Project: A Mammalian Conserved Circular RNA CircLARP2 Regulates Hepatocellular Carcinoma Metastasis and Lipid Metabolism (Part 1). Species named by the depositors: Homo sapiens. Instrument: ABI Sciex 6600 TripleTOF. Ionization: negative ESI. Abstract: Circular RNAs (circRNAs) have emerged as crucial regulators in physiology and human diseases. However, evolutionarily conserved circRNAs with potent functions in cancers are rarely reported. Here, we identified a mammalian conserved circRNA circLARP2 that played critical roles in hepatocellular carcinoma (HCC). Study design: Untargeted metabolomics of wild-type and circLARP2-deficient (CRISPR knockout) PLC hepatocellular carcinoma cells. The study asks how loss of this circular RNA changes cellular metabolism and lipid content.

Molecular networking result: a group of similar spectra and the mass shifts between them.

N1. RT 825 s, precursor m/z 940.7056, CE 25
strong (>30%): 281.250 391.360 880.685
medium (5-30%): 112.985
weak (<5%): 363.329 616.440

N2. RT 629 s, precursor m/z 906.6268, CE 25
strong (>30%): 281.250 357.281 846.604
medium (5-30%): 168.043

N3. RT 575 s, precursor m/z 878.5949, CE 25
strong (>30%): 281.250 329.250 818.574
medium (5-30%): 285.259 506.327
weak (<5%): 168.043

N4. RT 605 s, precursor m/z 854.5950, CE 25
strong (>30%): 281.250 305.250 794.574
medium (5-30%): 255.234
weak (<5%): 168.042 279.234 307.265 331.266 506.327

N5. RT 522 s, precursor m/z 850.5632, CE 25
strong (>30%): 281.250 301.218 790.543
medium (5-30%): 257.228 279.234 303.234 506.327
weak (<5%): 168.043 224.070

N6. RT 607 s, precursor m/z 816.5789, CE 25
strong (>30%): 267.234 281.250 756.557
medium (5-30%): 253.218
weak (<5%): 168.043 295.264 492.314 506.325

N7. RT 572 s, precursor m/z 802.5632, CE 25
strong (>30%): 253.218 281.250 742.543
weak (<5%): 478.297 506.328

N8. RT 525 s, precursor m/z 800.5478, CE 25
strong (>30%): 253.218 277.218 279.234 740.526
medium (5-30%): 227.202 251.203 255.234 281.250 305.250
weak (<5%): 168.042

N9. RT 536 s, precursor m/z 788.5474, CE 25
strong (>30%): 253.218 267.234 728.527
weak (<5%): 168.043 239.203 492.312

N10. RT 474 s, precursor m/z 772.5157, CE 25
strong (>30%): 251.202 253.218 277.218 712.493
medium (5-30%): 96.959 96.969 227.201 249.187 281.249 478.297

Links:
N7 - N9: 14.016 (+CH2)
N6 - N7: 14.016 (+CH2)
N3 - N7: 76.032 (+C6H4)
N4 - N7: 52.032 (+C4H4)
N2 - N7: 104.064 (+C8H8)
N1 - N7: 138.142 (+C10H18)
N5 - N7: 48.000 (+C4)
N7 - N8: 2.015 (+H2)
N7 - N10: 30.048 (+C2H6)

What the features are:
N7: phosphatidylcholine; PC 16:1_18:1; C42H80NO8P; [M+HCOO]-.
N9: Assigned ions: 728.527 C40H75NO8P-, 492.312 C24H47NO7P-, 267.234 C17H31O2-, 253.218 C16H29O2-. Level 3: PC 16:1_17:1 | C41H78NO8P | [M+HCOO]-.
N6: Fragments are those of a phosphatidylcholine. Mass fits PC 17:1_18:1, C43H82NO8P, as [M+HCOO]-.
N3: Main product ions: 818.574 C47H81NO8P-, 329.250 C22H33O2-, 281.250 C18H33O2-. PC 18:1_22:5, C48H84NO8P, [M+HCOO]-; phosphatidylcholine by its class-specific fragments.
N4: Head-group and chain ions give phosphatidylcholine: PC 18:1_20:3, C46H84NO8P, [M+HCOO]-. Double-bond positions are not determined.
N2: Assigned ions: 846.604 C49H85NO8P-, 357.281 C24H37O2-, 281.250 C18H33O2-. PC 18:1_24:5, C50H88NO8P, [M+HCOO]-; phosphatidylcholine by its class-specific fragments.
N1: Level 3: PC 18:1_26:2 | C52H98NO8P | [M+HCOO]-.
N5: Main product ions: 790.543 C45H77NO8P-, 506.327 C25H49NO7P-, 303.234 C20H31O2-, 301.218 C20H29O2-, 281.250 C18H33O2-, 257.228 C19H29-. Fragments are those of a phosphatidylcholine. Mass fits PC 18:1_20:5, C46H80NO8P, as [M+HCOO]-.
N8: Fragments are those of a phosphatidylcholine. Mass fits PC 16:1_18:2, C42H78NO8P, as [M+HCOO]-.
N10: phosphatidylcholine; PC 16:1_16:2; C40H74NO8P; [M+HCOO]-. Double-bond positions are not determined.
